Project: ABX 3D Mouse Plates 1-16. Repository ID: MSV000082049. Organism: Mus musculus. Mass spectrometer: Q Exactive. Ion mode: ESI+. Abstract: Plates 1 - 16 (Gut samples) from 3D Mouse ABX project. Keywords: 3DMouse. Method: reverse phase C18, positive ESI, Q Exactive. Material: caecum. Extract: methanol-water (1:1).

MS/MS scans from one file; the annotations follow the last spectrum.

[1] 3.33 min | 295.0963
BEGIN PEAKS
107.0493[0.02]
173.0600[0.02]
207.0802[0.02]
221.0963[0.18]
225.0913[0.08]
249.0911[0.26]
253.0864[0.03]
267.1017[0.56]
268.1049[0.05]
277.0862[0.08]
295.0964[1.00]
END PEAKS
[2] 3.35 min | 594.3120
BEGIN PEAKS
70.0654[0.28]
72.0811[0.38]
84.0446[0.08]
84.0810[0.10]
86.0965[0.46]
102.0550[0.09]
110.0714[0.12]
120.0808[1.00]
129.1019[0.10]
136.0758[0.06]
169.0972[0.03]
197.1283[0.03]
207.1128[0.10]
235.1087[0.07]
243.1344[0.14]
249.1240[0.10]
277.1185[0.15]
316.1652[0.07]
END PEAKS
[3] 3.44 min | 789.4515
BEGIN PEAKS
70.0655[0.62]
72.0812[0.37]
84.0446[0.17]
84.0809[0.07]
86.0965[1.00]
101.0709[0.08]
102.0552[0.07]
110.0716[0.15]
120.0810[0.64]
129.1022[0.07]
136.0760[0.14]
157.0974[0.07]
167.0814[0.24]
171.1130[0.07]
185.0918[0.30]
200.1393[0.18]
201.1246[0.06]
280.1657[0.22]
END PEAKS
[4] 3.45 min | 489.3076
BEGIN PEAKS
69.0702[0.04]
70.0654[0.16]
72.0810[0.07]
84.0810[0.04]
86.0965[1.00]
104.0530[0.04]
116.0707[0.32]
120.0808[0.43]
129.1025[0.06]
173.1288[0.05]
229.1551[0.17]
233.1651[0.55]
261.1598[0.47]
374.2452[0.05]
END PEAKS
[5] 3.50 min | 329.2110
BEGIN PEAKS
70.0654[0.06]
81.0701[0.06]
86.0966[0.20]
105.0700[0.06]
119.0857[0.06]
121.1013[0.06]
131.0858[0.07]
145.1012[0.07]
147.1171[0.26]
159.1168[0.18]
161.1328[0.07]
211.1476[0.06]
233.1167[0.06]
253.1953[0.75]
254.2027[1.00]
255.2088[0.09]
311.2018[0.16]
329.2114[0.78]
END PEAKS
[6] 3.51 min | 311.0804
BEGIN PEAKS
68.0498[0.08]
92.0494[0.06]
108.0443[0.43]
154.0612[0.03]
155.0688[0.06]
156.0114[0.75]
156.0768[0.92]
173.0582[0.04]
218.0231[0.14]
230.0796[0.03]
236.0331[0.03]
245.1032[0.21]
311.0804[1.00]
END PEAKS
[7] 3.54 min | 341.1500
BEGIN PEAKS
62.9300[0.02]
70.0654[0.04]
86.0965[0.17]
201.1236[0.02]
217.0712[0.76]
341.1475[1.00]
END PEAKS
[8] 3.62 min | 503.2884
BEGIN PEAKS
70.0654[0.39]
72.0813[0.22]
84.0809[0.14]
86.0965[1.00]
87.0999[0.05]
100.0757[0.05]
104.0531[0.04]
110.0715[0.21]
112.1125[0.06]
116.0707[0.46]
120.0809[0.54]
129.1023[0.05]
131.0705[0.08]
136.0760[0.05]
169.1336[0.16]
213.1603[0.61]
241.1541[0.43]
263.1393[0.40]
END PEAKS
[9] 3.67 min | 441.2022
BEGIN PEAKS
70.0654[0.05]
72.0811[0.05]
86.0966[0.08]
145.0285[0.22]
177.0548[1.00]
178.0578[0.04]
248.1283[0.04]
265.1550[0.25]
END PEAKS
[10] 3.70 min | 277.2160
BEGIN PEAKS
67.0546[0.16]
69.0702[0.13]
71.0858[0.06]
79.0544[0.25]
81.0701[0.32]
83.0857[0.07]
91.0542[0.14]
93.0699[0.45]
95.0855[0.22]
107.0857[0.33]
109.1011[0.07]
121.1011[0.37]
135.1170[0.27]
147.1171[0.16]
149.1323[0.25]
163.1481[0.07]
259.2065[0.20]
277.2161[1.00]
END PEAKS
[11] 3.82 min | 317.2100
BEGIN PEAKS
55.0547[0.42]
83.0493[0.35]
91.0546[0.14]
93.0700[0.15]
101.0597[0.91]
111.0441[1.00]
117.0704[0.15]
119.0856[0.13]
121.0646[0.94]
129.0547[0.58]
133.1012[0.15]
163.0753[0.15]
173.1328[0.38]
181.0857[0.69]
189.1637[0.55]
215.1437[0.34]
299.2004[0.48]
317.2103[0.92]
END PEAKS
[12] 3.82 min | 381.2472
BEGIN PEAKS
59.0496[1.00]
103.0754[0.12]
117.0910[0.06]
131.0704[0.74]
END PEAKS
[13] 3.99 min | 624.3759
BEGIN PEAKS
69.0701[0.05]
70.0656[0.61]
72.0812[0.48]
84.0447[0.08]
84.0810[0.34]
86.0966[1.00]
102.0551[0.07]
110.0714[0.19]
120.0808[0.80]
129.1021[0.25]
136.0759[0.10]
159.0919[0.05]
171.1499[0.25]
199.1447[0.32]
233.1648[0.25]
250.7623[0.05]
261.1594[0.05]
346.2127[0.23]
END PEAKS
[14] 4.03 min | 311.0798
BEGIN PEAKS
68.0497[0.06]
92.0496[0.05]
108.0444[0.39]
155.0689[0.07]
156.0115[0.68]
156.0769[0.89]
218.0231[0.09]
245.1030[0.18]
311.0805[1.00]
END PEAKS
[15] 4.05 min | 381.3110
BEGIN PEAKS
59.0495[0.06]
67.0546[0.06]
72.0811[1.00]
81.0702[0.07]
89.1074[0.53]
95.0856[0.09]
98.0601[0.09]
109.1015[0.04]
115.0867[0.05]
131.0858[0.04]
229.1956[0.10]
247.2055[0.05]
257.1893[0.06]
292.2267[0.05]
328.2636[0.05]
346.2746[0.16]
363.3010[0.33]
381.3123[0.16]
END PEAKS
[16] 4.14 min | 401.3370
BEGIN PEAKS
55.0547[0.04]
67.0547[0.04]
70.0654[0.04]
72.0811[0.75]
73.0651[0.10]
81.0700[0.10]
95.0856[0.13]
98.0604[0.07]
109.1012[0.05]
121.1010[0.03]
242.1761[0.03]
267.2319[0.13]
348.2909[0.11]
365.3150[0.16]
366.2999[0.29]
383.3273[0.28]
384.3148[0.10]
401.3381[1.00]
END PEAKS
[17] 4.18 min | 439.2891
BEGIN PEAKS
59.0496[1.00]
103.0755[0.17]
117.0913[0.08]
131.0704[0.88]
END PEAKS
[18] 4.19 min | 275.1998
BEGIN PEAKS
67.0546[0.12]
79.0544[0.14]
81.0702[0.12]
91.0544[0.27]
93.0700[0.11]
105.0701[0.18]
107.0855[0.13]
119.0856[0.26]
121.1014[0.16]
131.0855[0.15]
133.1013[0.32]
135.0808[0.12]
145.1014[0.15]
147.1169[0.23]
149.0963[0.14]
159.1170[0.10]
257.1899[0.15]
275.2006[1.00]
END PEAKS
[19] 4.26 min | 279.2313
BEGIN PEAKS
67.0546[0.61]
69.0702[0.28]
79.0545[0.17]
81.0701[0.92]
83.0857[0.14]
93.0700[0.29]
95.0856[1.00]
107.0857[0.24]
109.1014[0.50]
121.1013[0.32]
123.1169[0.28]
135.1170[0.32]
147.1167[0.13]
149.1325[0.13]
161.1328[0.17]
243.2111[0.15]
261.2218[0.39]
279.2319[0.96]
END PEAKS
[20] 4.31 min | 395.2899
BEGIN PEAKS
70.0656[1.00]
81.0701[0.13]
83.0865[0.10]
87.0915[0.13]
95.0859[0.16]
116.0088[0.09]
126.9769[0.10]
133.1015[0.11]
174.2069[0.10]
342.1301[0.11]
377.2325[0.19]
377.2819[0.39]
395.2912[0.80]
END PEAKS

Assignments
1 (295.0963): Ion formula C18H15O4+; adduct and structure open.
Annotated peaks: 207.0802 = C15H11O+ (C3H4O3 lost) | 221.0963 = C16H13O+ (C2H2O3 lost) | 225.0913 = C15H13O2+ (C3H2O2 lost) | 249.0911 = C17H13O2+ (CH2O2 lost) | 253.0864 = C16H13O3+ (C2H2O lost) | 267.1017 = C17H15O3+ (CO lost) | 277.0862 = C18H13O3+ (H2O lost) | 295.0964 = precursor
2 (594.3120): Ion formula C28H44N5O9+; adduct and structure open. Likely class: Carboxylic acids and derivatives.
Annotated peaks: 70.0654 = C4H8N+ | 72.0811 = C4H10N+ | 84.0446 = C4H6NO+ | 84.0810 = C5H10N+ | 86.0965 = C5H12N+ | 102.0550 = C4H8NO2+ | 110.0714 = C5H8N3+ | 120.0808 = C8H10N+ | 129.1019 = C6H13N2O+ | 136.0758 = C8H10NO+ | 207.1128 = C11H15N2O2+ | 235.1087 = C12H15N2O3+ | 243.1344 = C11H19N2O4+ | 249.1240 = C13H17N2O3+ | 277.1185 = C14H17N2O4+ | 316.1652 = C17H22N3O3+
3 (789.4515): Ion C38H61N8O10+, likely [M+H]+ of C38H60N8O10; structure open. Likely class: Polypeptides.
Annotated peaks: 70.0655 = C4H8N+ | 72.0812 = C4H10N+ | 84.0446 = C4H6NO+ | 84.0809 = C5H10N+ | 86.0965 = C5H12N+ | 101.0709 = C4H9N2O+ | 102.0552 = C4H8NO2+ | 110.0716 = C5H8N3+ | 120.0810 = C8H10N+ | 129.1022 = C6H13N2O+ | 136.0760 = C8H10NO+ | 157.0974 = C7H13N2O2+ | 167.0814 = C8H11N2O2+ | 171.1130 = C8H15N2O2+ | 185.0918 = C8H13N2O3+ | 200.1393 = C9H18N3O2+ | 280.1657 = C14H22N3O3+
4 (489.3076): Ion C26H41N4O5+, likely [M+H]+ of C26H40N4O5; structure open. Likely class: Polypeptides.
Annotated peaks: 69.0702 = C5H9+ | 70.0654 = C4H8N+ | 72.0810 = C4H10N+ | 86.0965 = C5H12N+ | 116.0707 = C5H10NO2+ | 120.0808 = C8H10N+ | 129.1025 = C6H13N2O+ | 173.1288 = C8H17N2O2+ | 229.1551 = C11H21N2O3+ | 233.1651 = C14H21N2O+ | 261.1598 = C15H21N2O2+ | 374.2452 = C21H32N3O3+
Candidates for C26H40N4O5 [M+H]+, with the chance of each: 0.09 CCC(C)C(N)C(=O)NC(Cc1ccccc1)C(=O)NC(C(=O)N1CCCC1C(=O)O)C(C)CC (in silico) | 0.03 CCC(C)C(N)C(=O)NC(Cc1ccccc1)C(=O)NC(CC(C)C)C(=O)N1CCCC1C(=O)O (in silico) | 0.03 CCC(C)C(NC(=O)C(Cc1ccccc1)NC(=O)C(N)CC(C)C)C(=O)N1CCCC1C(=O)O (in silico) | 0.85 something else
5 (329.2110): Formula only (level 4): ion C21H29O3+; adduct uncertain.
Annotated peaks: 81.0701 = C6H9+ | 105.0700 = C8H9+ | 119.0857 = C9H11+ | 121.1013 = C9H13+ | 131.0858 = C10H11+ | 145.1012 = C11H13+ | 147.1171 = C11H15+ | 159.1168 = C12H15+ | 161.1328 = C12H17+ | 211.1476 = C16H19+ | 233.1167 = C14H17O3+ (C7H12 lost) | 253.1953 = C19H25+ (C2H4O3 lost) | 254.2027 = C19H26+• | 311.2018 = C21H27O2+ (H2O lost) | 329.2114 = precursor
6 (311.0804): C12H14N4O4S, seen as [M+H]+. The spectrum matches Sulfadimethoxine, COc1cc(NS(=O)(=O)c2ccc(N)cc2)nc(OC)n1 (MSI level 2). The spectrum does not separate it from Sulfadoxine (COc1ncnc(NS(=O)(=O)c2ccc(N)cc2)c1OC). Class: Benzene and substituted derivatives.
Annotated peaks: 92.0494 = C6H6N+ | 108.0443 = C6H6NO+ | 154.0612 = C6H8N3O2+ | 156.0114 = C6H6NO2S+ | 156.0768 = C6H10N3O2+ | 218.0231 = C6H8N3O4S+ (C6H7N lost) | 245.1032 = C12H13N4O2+ (H2O2S lost) | 311.0804 = precursor
7 (341.1500): Not annotated.
8 (503.2884): Ion C26H39N4O6+, likely [M+H]+ of C26H38N4O6; structure open.
Annotated peaks: 70.0654 = C4H8N+ | 72.0813 = C4H10N+ | 84.0809 = C5H10N+ | 86.0965 = C5H12N+ | 100.0757 = C5H10NO+ | 110.0715 = C5H8N3+ | 112.1125 = C7H14N+ | 116.0707 = C5H10NO2+ | 120.0809 = C8H10N+ | 129.1023 = C6H13N2O+ | 131.0705 = C6H11O3+ | 136.0760 = C8H10NO+ | 169.1336 = C9H17N2O+ | 213.1603 = C11H21N2O2+ | 241.1541 = C12H21N2O3+ | 263.1393 = C14H19N2O3+
9 (441.2022): C24H28N2O6, [M+H]+: Diferuloyl putrescine or an isomer (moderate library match). Oc1ccc(C=CC(=O)NCCCCNC(=O)C=Cc2ccc(O)c(OC)c2)cc1OC. Belongs to Phenols.
Annotated peaks: 145.0285 = C9H5O2+ | 177.0548 = C10H9O3+ | 248.1283 = C14H18NO3+ | 265.1550 = C14H21N2O3+
10 (277.2160): Ion formula C18H29O2+; adduct and structure open.
Annotated peaks: 67.0546 = C5H7+ | 69.0702 = C5H9+ | 71.0858 = C5H11+ | 79.0544 = C6H7+ | 81.0701 = C6H9+ | 83.0857 = C6H11+ | 91.0542 = C7H7+ | 93.0699 = C7H9+ | 95.0855 = C7H11+ | 107.0857 = C8H11+ | 109.1011 = C8H13+ | 121.1011 = C9H13+ | 135.1170 = C10H15+ | 147.1171 = C11H15+ | 149.1323 = C11H17+ | 163.1481 = C12H19+ | 259.2065 = C18H27O+ (H2O lost) | 277.2161 = precursor
11 (317.2100): Ion formula C20H29O3+; adduct and structure open.
Annotated peaks: 55.0547 = C4H7+ | 83.0493 = C5H7O+ | 91.0546 = C7H7+ | 93.0700 = C7H9+ | 101.0597 = C5H9O2+ | 111.0441 = C6H7O2+ | 117.0704 = C9H9+ | 119.0856 = C9H11+ | 121.0646 = C8H9O+ | 129.0547 = C6H9O3+ | 133.1012 = C10H13+ | 163.0753 = C10H11O2+ | 173.1328 = C13H17+ | 181.0857 = C10H13O3+ | 189.1637 = C14H21+ | 215.1437 = C15H19O+ | 299.2004 = C20H27O2+ (H2O lost) | 317.2103 = precursor
Candidates for C20H32O5 [M+H-2H2O]+, with the chance of each: 0.30 PGI2, CCCCCC(O)C=CC1C(O)CC2OC(=CCCCC(=O)O)CC21 | 0.70 something else
12 (381.2472): Ion C18H37O8+, likely [M+H]+ of C18H36O8; structure open. Likely class: Organooxygen compounds.
Annotated peaks: 59.0496 = C3H7O+ | 103.0754 = C5H11O2+ | 117.0910 = C6H13O2+ | 131.0704 = C6H11O3+
Candidates for C18H36O8 [M+H]+, with the chance of each: 0.18 CC(O)COC(C)COC(C)COC(C)COC(C)COC(C)C(=O)O (in silico) | 0.05 CC(O)COC(C)COC(C)COC(C)C(=O)OC(C)COC(C)CO | 0.03 CC(O)COC(C)COC(C)COC(C)COC(C)COCCC(=O)O | 0.74 something else
13 (624.3759): Ion C34H50N5O6+, likely [M+H]+ of C34H49N5O6; structure open. Likely class: Carboxylic acids and derivatives.
Annotated peaks: 69.0701 = C5H9+ | 70.0656 = C4H8N+ | 72.0812 = C4H10N+ | 84.0447 = C4H6NO+ | 84.0810 = C5H10N+ | 86.0966 = C5H12N+ | 102.0551 = C4H8NO2+ | 110.0714 = C5H8N3+ | 120.0808 = C8H10N+ | 129.1021 = C6H13N2O+ | 136.0759 = C8H10NO+ | 159.0919 = C10H11N2+ | 171.1499 = C9H19N2O+ | 199.1447 = C10H19N2O2+ | 233.1648 = C14H21N2O+ | 261.1594 = C15H21N2O2+ | 346.2127 = C19H28N3O3+
Candidates for C34H49N5O6 [M+H]+, with the chance of each: 0.18 CCC(C)C(NC(=O)C(Cc1ccccc1)NC(=O)C(NC(=O)C(N)C(C)C)C(C)C)C(=O)NC(Cc1ccccc1)C(=O)O (in silico) | 0.82 something else
14 (311.0798): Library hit: Sulfadimethoxine; C12H14N4O4S; [M+H]+; COc1cc(NS(=O)(=O)c2ccc(N)cc2)nc(OC)n1.
Annotated peaks: 92.0496 = C6H6N+ from *c1ccc(N)cc1 | 108.0444 = C6H6NO+ | 156.0115 = C6H6NO2S+ from *S(=O)(=O)c1ccc(N)cc1 | 156.0769 = C6H10N3O2+ from *Nc1cc(OC)nc(OC)n1 | 218.0231 = C6H8N3O4S+ from *S(=O)(=O)Nc1cc(OC)nc(OC)n1 | 245.1030 = C12H13N4O2+ (H2O2S lost) | 311.0805 = precursor
15 (381.3110): Ion C22H41N2O3+, likely [M+H]+ of C22H40N2O3; structure open.
Annotated peaks: 59.0495 = C3H7O+ | 67.0546 = C5H7+ | 72.0811 = C4H10N+ | 81.0702 = C6H9+ | 89.1074 = C4H13N2+ | 95.0856 = C7H11+ | 98.0601 = C5H8NO+ | 109.1015 = C8H13+ | 115.0867 = C5H11N2O+ | 131.0858 = C10H11+ | 247.2055 = C17H27O+ | 292.2267 = C18H30NO2+ (C4H11NO lost) | 328.2636 = C22H34NO+ (2 H2O + NH3 lost) | 346.2746 = C22H36NO2+ (H2O + NH3 lost) | 363.3010 = C22H39N2O2+ (H2O lost) | 381.3123 = precursor
Candidates for C22H40N2O3 [M+H]+, with the chance of each: 0.11 CCCCCC(O)C=CC1CCC(=O)C1CCCCC(=O)NCCCCN (in silico) | 0.89 something else
16 (401.3370): Ion C22H45N2O4+, likely [M+H]+ of C22H44N2O4; structure open.
Annotated peaks: 55.0547 = C4H7+ | 67.0547 = C5H7+ | 70.0654 = C4H8N+ | 72.0811 = C4H10N+ | 73.0651 = C4H9O+ | 81.0700 = C6H9+ | 95.0856 = C7H11+ | 98.0604 = C5H8NO+ | 109.1012 = C8H13+ | 121.1010 = C9H13+ | 242.1761 = C13H24NO3+ | 267.2319 = C17H31O2+ | 348.2909 = C22H38NO2+ (2 H2O + NH3 lost) | 365.3150 = C22H41N2O2+ (2 H2O lost) | 366.2999 = C22H40NO3+ (H2O + NH3 lost) | 383.3273 = C22H43N2O3+ (H2O lost) | 401.3381 = precursor
17 (439.2891): Ion C21H43O9+, likely [M+H]+ of C21H42O9; structure open. Likely class: Organooxygen compounds.
Annotated peaks: 59.0496 = C3H7O+ | 103.0755 = C5H11O2+ | 117.0913 = C6H13O2+ | 131.0704 = C6H11O3+
Candidates for C21H42O9 [M+H]+, with the chance of each: 0.17 CC(O)COC(C)COC(C)COC(C)COC(C)COC(C)COC(C)C(=O)O (in silico) | 0.08 CC(O)COC(C)COC(C)COC(C)COC(C)COC(C)COCCC(=O)O | 0.75 something else
18 (275.1998): Ion formula C18H27O2+; adduct and structure open.
Annotated peaks: 67.0546 = C5H7+ | 79.0544 = C6H7+ | 81.0702 = C6H9+ | 91.0544 = C7H7+ | 93.0700 = C7H9+ | 105.0701 = C8H9+ | 107.0855 = C8H11+ | 119.0856 = C9H11+ | 121.1014 = C9H13+ | 131.0855 = C10H11+ | 133.1013 = C10H13+ | 135.0808 = C9H11O+ | 145.1014 = C11H13+ | 147.1169 = C11H15+ | 149.0963 = C10H13O+ | 159.1170 = C12H15+ | 257.1899 = C18H25O+ (H2O lost) | 275.2006 = precursor
19 (279.2313): Ion formula C18H31O2+; adduct and structure open. Likely class: Fatty Acyls.
Annotated peaks: 67.0546 = C5H7+ | 69.0702 = C5H9+ | 79.0545 = C6H7+ | 81.0701 = C6H9+ | 83.0857 = C6H11+ | 93.0700 = C7H9+ | 95.0856 = C7H11+ | 107.0857 = C8H11+ | 109.1014 = C8H13+ | 121.1013 = C9H13+ | 123.1169 = C9H15+ | 135.1170 = C10H15+ | 147.1167 = C11H15+ | 149.1325 = C11H17+ | 161.1328 = C12H17+ | 243.2111 = C18H27+ (2 H2O lost) | 261.2218 = C18H29O+ (H2O lost) | 279.2319 = precursor
20 (395.2899): Ion formula C22H39N2O4+; adduct and structure open.
Annotated peaks: 70.0656 = C4H8N+ | 81.0701 = C6H9+ | 83.0865 = C6H11+ | 87.0915 = C4H11N2+ | 95.0859 = C7H11+ | 133.1015 = C10H13+ | 377.2819 = C22H37N2O3+ (H2O lost) | 395.2912 = precursor
